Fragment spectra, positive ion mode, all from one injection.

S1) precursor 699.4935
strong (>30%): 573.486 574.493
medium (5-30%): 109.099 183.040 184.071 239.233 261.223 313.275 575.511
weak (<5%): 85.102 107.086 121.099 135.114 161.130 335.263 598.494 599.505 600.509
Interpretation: [M+H]+ of C39H71O8P: CCC=CCC=CCC=CCCCCCCCC(=O)OC(COC(=O)CCCCCCCCCCCCCCC)COP(=O)(O)OCC, or an isomer much like it. Likely class: Glycerophospholipids. Retention time: 511 s.
Annotated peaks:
  599.505: C36H72O4P+ (loss of C3O4)
  573.486: C37H65O4+ (loss of C2H7O4P)
  239.233: C16H31O+
  183.040: C5H12O5P+
  161.130: C12H17+
  135.114: C10H15+
  121.099: C9H13+
  109.099: C8H13+
  107.086: C8H11+
  85.102: C6H13+
Ranked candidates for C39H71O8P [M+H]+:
  CCC=CCC=CCC=CCCCCCCCC(=O)OC(COC(=O)CCCCCCCCCCCCCCC)COP(=O)(O)OCC 29%
  CCCCC=CCC=CCCCCCCCC(=O)OC(COC(=O)CCCCCCCC=CCCCCCCC)COP(=O)(O)OCC 4%
  CCC=CCC=CCC=CCCCCCCCC(=O)OCC(COP(=O)(O)OCC)OC(=O)CCCCCCCCCCCCCCC (in silico) 3%
  none of these 64%

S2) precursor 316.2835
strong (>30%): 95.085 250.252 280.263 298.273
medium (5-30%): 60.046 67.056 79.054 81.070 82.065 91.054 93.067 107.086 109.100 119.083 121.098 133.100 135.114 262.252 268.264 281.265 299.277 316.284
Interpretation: C18H38NO3+; most likely C18H37NO3 as [M+H]+. No structure assigned. Retention time: 373 s.
Annotated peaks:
  316.284: precursor
  298.273: C18H36NO2+ (loss of H2O)
  280.263: C18H34NO+ (loss of 2 H2O)
  268.264: C17H34NO+ (loss of CH4O2)
  262.252: C18H32N+ (loss of 3 H2O)
  250.252: C17H32N+ (loss of CH6O3)
  133.100: C10H13+ (loss of C8H25NO3)
  119.083: C9H11+ (loss of C9H27NO3)
  109.100: C8H13+
  107.086: C8H11+
  95.085: C7H11+
  93.067: C7H9+
  91.054: C7H7+
  82.065: C5H8N+
  81.070: C6H9+
  79.054: C6H7+

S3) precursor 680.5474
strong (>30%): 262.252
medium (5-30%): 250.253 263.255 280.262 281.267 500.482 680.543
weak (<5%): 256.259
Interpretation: C40H74NO7+; most likely C40H75NO8 as [M+H-H2O]+. No structure assigned. Likely class: Sphingolipids. Retention time: 609 s.
Annotated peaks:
  680.543: precursor
  500.482: C34H62NO+ (loss of C6H12O6)
  280.262: C18H34NO+
  262.252: C18H32N+
  256.259: C16H34NO+
  250.253: C17H32N+

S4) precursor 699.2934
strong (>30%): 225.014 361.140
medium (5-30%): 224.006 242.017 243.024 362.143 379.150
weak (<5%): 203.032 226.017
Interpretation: Ion formula C42H44NaO8+; adduct and structure open. Likely class: Prenol lipids. Retention time: 479 s.
Annotated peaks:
  203.032: C11H7O4+

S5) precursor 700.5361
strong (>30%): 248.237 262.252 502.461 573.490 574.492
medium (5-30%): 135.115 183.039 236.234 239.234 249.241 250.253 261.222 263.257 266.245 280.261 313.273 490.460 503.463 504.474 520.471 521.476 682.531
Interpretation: Lipid HexCer 33:2;O3 (C39H73NO9, [M+H]+); chains and positions are not fixed. Retention time: 578 s.
Annotated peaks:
  520.471: C33H62NO3+ (loss of C6H12O6)
  504.474: C33H62NO2+ (loss of C6H12O7)
  502.461: C33H60NO2+ (loss of C6H14O7)
  490.460: C32H60NO2+
  313.273: C19H37O3+
  280.261: C18H34NO+
  266.245: C17H32NO+
  262.252: C18H32N+
  250.253: C17H32N+
  248.237: C17H30N+
  239.234: C16H31O+
  236.234: C16H30N+
  135.115: C10H15+

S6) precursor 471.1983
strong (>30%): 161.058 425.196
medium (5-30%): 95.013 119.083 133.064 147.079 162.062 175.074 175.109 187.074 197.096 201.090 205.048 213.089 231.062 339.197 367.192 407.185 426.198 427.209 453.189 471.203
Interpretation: [M+H]+ of C26H30O8. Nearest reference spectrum Limonin, CC1(C)OC2CC(=O)OCC23C1CC(=O)C1(C)C3CCC2(C)C(c3ccoc3)OC(=O)C3OC321; the fit is partial, so an isomer is as likely. Compound class: Lipids and lipid-like molecules / Prenol lipids. Retention time: 328 s.
Annotated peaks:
  453.189: C26H29O7+ (loss of H2O)
  427.209: C25H31O6+ (loss of CO2)
  425.196: C25H29O6+ (loss of CH2O2)
  407.185: C25H27O5+ (loss of CH2O2 + H2O)
  213.089: C14H13O2+
  205.048: C11H9O4+
  201.090: C13H13O2+
  197.096: C14H13O+
  187.074: C12H11O2+
  175.074: C11H11O2+
  161.058: C10H9O2+
  147.079: C10H11O+
  133.064: C9H9O+
  119.083: C9H11+
  95.013: C5H3O2+

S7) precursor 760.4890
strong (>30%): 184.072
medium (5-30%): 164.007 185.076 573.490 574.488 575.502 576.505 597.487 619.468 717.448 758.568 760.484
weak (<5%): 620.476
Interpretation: Level 4: C43H71NO8P+. Retention time: 617 s.
Annotated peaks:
  760.484: precursor
  717.448: C41H66O8P+ (loss of C2H5N)
  620.476: C37H67NO4P+ (loss of C6H4O4)
  619.468: C41H63O4+ (loss of C2H8NO4P)
  597.487: C39H65O4+ (loss of C4H6NO4P)
  575.502: C37H67O4+ (loss of C6H4NO4P)
  184.072: C5H15NO4P+

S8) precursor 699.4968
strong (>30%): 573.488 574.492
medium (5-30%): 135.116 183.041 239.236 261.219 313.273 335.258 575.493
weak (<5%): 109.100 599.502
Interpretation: [M+H]+ of C39H71O8P: CCC=CCC=CCC=CCCCCCCCC(=O)OC(COC(=O)CCCCCCCCCCCCCCC)COP(=O)(O)OCC, or an isomer much like it. Likely class: Glycerophospholipids. Retention time: 541 s.
Annotated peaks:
  599.502: C39H67O4+ (loss of H5O4P)
  573.488: C37H65O4+ (loss of C2H7O4P)
  335.258: C21H35O3+
  313.273: C19H37O3+
  261.219: C18H29O+
  239.236: C16H31O+
  135.116: C10H15+
  109.100: C8H13+
Ranked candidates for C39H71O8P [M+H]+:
  CCC=CCC=CCC=CCCCCCCCC(=O)OC(COC(=O)CCCCCCCCCCCCCCC)COP(=O)(O)OCC 30%
  CCCCC=CCC=CCCCCCCCC(=O)OC(COC(=O)CCCCCCCC=CCCCCCCC)COP(=O)(O)OCC 4%
  CCC=CCC=CCC=CCCCCCCCC(=O)OCC(COP(=O)(O)OCC)OC(=O)CCCCCCCCCCCCCCC (in silico) 3%
  none of these 63%

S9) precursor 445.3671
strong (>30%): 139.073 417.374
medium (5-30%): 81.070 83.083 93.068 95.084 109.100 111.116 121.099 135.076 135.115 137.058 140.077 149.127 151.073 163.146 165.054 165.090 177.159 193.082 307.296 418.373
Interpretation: Ion formula C29H49O3+; adduct and structure open. Retention time: 624 s.
Annotated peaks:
  307.296: C21H39O+ (loss of C8H10O2)
  193.082: C11H13O3+
  165.090: C10H13O2+
  165.054: C9H9O3+
  163.146: C12H19+
  151.073: C9H11O2+
  139.073: C8H11O2+
  137.058: C8H9O2+
  135.115: C10H15+
  121.099: C9H13+
  111.116: C8H15+
  109.100: C8H13+
  95.084: C7H11+
  93.068: C7H9+
  81.070: C6H9+
Ranked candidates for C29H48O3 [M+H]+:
  Cc1c(C)c2c(c(C=O)c1O)CCC(C)(CCCC(C)CCCC(C)CCCC(C)C)O2 8%
  CC(=CCC1=C(C)C(=O)C2(C)OC2(C)C1=O)CCCC(C)CCCC(C)CCCC(C)C 4%
  none of these 88%

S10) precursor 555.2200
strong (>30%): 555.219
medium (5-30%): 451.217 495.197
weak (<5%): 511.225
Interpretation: C28H36NaO10+; most likely C28H36O10 as [M+Na]+. No structure assigned. Another ion of the same compound would help confirm this. Retention time: 335 s.
Annotated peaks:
  555.219: precursor
  511.225: C27H36NaO8+ (loss of CO2)

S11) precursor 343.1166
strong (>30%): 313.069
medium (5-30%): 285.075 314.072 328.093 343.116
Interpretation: Putatively 6-Demethoxytangeretin (C19H18O6, [M+H]+): COc1ccc(-c2cc(=O)c3c(OC)cc(OC)c(OC)c3o2)cc1 Regioisomers cannot be ruled out by MS2. Belongs to Flavonoids. Retention time: 331 s.
Annotated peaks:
  343.116: precursor
  313.069: C17H13O6+ (loss of C2H6)
  285.075: C16H13O5+ (loss of C3H6O)

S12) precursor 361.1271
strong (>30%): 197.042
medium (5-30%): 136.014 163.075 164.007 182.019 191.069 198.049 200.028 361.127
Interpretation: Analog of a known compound (COc1ccc(C=CC(=O)c2ccc(OC)cc2OC)c(OC)c1); mass difference +31.9898, +O2. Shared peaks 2, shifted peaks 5. That gives C19H20O7 ([M+H]+). Treat the relationship as a lead only. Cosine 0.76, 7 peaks. Retention time: 352 s.
Annotated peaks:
  361.127: precursor
  197.042: C9H9O5+ (loss of C10H12O2)
  191.069: C11H11O3+ (loss of C8H10O4)
  163.075: C10H11O2+ (loss of C9H10O5)

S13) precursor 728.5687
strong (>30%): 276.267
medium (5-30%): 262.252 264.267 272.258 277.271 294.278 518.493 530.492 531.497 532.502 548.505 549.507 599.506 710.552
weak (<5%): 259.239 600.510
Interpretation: Lipid HexCer 35:2;O3 (C41H77NO9, [M+H]+); chains and positions are not fixed. Retention time: 605 s.
Annotated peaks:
  710.552: C41H76NO8+ (loss of H2O)
  548.505: C35H66NO3+ (loss of C6H12O6)
  532.502: C35H66NO2+ (loss of C6H12O7)
  530.492: C35H64NO2+ (loss of C6H14O7)
  518.493: C34H64NO2+
  294.278: C19H36NO+
  276.267: C19H34N+
  272.258: C16H34NO2+
  264.267: C18H34N+
  262.252: C18H32N+
  259.239: C19H31+

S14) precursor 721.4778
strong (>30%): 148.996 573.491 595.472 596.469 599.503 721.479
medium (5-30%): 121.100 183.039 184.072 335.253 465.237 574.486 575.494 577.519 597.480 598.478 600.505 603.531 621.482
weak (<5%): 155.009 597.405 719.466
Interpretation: C39H71NaO8P+; most likely C39H71O8P as [M+Na]+. No structure assigned. Likely class: Glycerophospholipids. Retention time: 570 s.
Annotated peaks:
  721.479: precursor
  597.480: C37H66NaO4+ (loss of C2H5O4P)
  577.519: C37H69O4+ (loss of C2H2NaO4P)
  148.996: C2H7NaO4P+
  121.100: C9H13+
Ranked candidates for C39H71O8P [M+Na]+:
  CCC=CCC=CCC=CCCCCCCCC(=O)OC(COC(=O)CCCCCCCCCCCCCCC)COP(=O)(O)OCC 30%
  CCC=CCC=CCC=CCCCCCCCC(=O)OCC(COP(=O)(O)OCC)OC(=O)CCCCCCCCCCCCCCC (in silico) 6%
  CCCCC=CCCCCCCCC(=O)OCC(COP(=O)(O)OCC)OC(=O)CCCCCCCCCC=CCC=CCCCCC 5%
  none of these 59%

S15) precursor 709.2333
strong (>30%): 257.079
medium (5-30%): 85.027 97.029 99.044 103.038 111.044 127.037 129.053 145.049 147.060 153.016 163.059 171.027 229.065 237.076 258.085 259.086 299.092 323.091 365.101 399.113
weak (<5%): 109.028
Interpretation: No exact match. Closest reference: Melitidin, CC1OC(OC2C(Oc3cc(O)c4c(c3)OC(c3ccc(O)cc3)CC4=O)OC(COC(=O)CC(C)(O)CC(=O)O)C(O)C2O)C(O)C(O)C1O ([M+H]+ 725.2287), shifted by -15.9949 (-O). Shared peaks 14, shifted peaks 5. Formula C33H40O17, [M+H]+. Probably one oxygen fewer (a deoxy form); the site is not known. The scaffold is a hypothesis. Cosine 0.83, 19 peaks. Retention time: 286 s.
Annotated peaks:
  323.091: C19H15O5+
  257.079: C15H13O4+
  171.027: C7H7O5+
  163.059: C6H11O5+
  153.016: C7H5O4+
  145.049: C6H9O4+
  129.053: C6H9O3+
  127.037: C6H7O3+
  111.044: C6H7O2+
  109.028: C6H5O2+
  103.038: C4H7O3+
  99.044: C5H7O2+
  85.027: C4H5O2+

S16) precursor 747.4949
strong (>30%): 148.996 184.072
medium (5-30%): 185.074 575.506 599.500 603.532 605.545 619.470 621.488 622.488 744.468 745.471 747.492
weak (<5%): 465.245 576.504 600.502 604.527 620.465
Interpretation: No confident match or formula. Retention time: 529 s.

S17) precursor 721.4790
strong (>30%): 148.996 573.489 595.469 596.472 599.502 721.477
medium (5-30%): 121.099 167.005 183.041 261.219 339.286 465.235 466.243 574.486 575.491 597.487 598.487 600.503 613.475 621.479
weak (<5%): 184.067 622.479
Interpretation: C39H71NaO8P+; most likely C39H71O8P as [M+Na]+. No structure assigned. Likely class: Glycerophospholipids. Retention time: 538 s.
Annotated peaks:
  721.477: precursor
  599.502: C37H68NaO4+ (loss of C2H3O4P)
  573.489: C37H65O4+ (loss of C2H6NaO4P)
  465.235: C23H39NaO6P+
  148.996: C2H7NaO4P+
Ranked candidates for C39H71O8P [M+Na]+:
  CCC=CCC=CCC=CCCCCCCCC(=O)OC(COC(=O)CCCCCCCCCCCCCCC)COP(=O)(O)OCC 30%
  CCC=CCC=CCC=CCCCCCCCC(=O)OCC(COP(=O)(O)OCC)OC(=O)CCCCCCCCCCCCCCC (in silico) 6%
  CCCCC=CCCCCCCCC(=O)OCC(COP(=O)(O)OCC)OC(=O)CCCCCCCCCC=CCC=CCCCCC 5%
  none of these 59%

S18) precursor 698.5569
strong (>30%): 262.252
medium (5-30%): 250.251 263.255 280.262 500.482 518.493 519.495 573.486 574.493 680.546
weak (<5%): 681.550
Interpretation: C40H76NO8+; most likely C40H75NO8 as [M+H]+. No structure assigned. Likely class: Sphingolipids. Retention time: 603 s.
Annotated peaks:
  680.546: C40H74NO7+ (loss of H2O)
  573.486: C37H65O4+ (loss of C3H11NO4)
  518.493: C34H64NO2+ (loss of C6H12O6)
  500.482: C34H62NO+ (loss of C6H14O7)
  280.262: C18H34NO+
  262.252: C18H32N+
  250.251: C17H32N+

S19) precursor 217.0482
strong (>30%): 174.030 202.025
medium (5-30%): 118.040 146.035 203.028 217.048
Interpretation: Ion formula C12H9O4+; adduct and structure open. Likely class: Coumarins and derivatives. Retention time: 311 s.

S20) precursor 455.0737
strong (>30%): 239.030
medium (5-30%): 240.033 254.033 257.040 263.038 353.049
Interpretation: Ion formula C24H16NaO8+; adduct and structure open. Retention time: 312 s.

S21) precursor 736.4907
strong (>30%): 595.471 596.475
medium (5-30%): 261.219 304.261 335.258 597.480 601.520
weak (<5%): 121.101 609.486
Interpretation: Fragments are those of a phosphatidylethanolamine. Mass fits PE 36:6, C41H70NO8P, as [M+H]+. Retention time: 584 s.
Annotated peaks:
  609.486: C40H65O4+ (loss of CH6NO4P)
  595.471: C39H63O4+ (loss of C2H8NO4P)
  304.261: C20H34NO+
  261.219: C18H29O+
  121.101: C9H13+

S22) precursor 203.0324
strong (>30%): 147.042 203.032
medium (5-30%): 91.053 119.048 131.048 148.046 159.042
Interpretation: Ion formula C11H7O4+; adduct and structure open. Likely class: Coumarins and derivatives. Retention time: 480 s.
Annotated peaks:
  203.032: precursor
  159.042: C10H7O2+ (loss of CO2)
  147.042: C9H7O2+ (loss of C2O2)
  131.048: C9H7O+ (loss of C2O3)
  119.048: C8H7O+ (loss of C3O3)

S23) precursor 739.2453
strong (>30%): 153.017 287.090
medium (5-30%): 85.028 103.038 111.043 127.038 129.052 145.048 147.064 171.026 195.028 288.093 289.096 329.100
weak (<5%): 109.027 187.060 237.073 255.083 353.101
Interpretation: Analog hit: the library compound | COc1cc(C2CC(=O)c3c(O)cc(OC4OC(COC(=O)CC(C)(O)CC(=O)O)C(O)C(O)C4OC4OC(C)C(O)C(O)C4O)cc3O2)ccc1O | [M+H]+ | delta -15.9949 | -O. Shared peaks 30, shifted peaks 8. Formula C34H42O18, [M+H]+. Reads as one oxygen fewer (a deoxy form). Retention time: 288 s.
Annotated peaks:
  329.100: C18H17O6+
  287.090: C16H15O5+
  255.083: C12H15O6+
  237.073: C12H13O5+
  195.028: C9H7O5+
  187.060: C8H11O5+
  171.026: C7H7O5+
  153.017: C7H5O4+
  147.064: C6H11O4+
  145.048: C6H9O4+
  129.052: C6H9O3+
  127.038: C6H7O3+
  111.043: C6H7O2+
  109.027: C6H5O2+
  103.038: C4H7O3+
  85.028: C4H5O2+

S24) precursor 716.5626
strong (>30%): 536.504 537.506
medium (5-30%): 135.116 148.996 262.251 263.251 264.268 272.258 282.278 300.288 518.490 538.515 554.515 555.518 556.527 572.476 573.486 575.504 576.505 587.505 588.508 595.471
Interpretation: C40H78NO9+; most likely C40H77NO9 as [M+H]+. No structure assigned. Likely class: Sphingolipids. Retention time: 604 s.
Annotated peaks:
  595.471: C32H67O9+ (loss of C8H11N)
  573.486: C37H65O4+ (loss of C3H13NO5)
  556.527: C34H70NO4+ (loss of C6H8O5)
  554.515: C34H68NO4+ (loss of C6H10O5)
  538.515: C34H68NO3+ (loss of C6H10O6)
  536.504: C34H66NO3+ (loss of C6H12O6)
  518.490: C34H64NO2+ (loss of C6H14O7)
  300.288: C18H38NO2+
  282.278: C18H36NO+
  272.258: C16H34NO2+
  264.268: C18H34N+
  262.251: C18H32N+
  135.116: C10H15+

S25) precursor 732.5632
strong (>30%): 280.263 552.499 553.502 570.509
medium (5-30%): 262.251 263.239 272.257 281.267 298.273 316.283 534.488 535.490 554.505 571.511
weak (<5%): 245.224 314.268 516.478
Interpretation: C40H78NO10+; most likely C40H77NO10 as [M+H]+. No structure assigned. Retention time: 575 s.
Annotated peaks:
  570.509: C34H68NO5+ (loss of C6H10O5)
  552.499: C34H66NO4+ (loss of C6H12O6)
  534.488: C34H64NO3+ (loss of C6H14O7)
  316.283: C18H38NO3+
  314.268: C18H36NO3+
  298.273: C18H36NO2+
  280.263: C18H34NO+
  272.257: C16H34NO2+
  262.251: C18H32N+
  245.224: C18H29+

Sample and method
Source given for the study: food metagenome
Acquired on: maXis
Method: C18 reverse phase UHPLC, maXis Impact HD, ESI positive, LC-MS/MS
Extract: ethanol-water (19:1)
Food source: plant
Material: bergamot
Title: GFOP - Food - Italy - Italy plate1
Keywords: food, Italy
MassIVE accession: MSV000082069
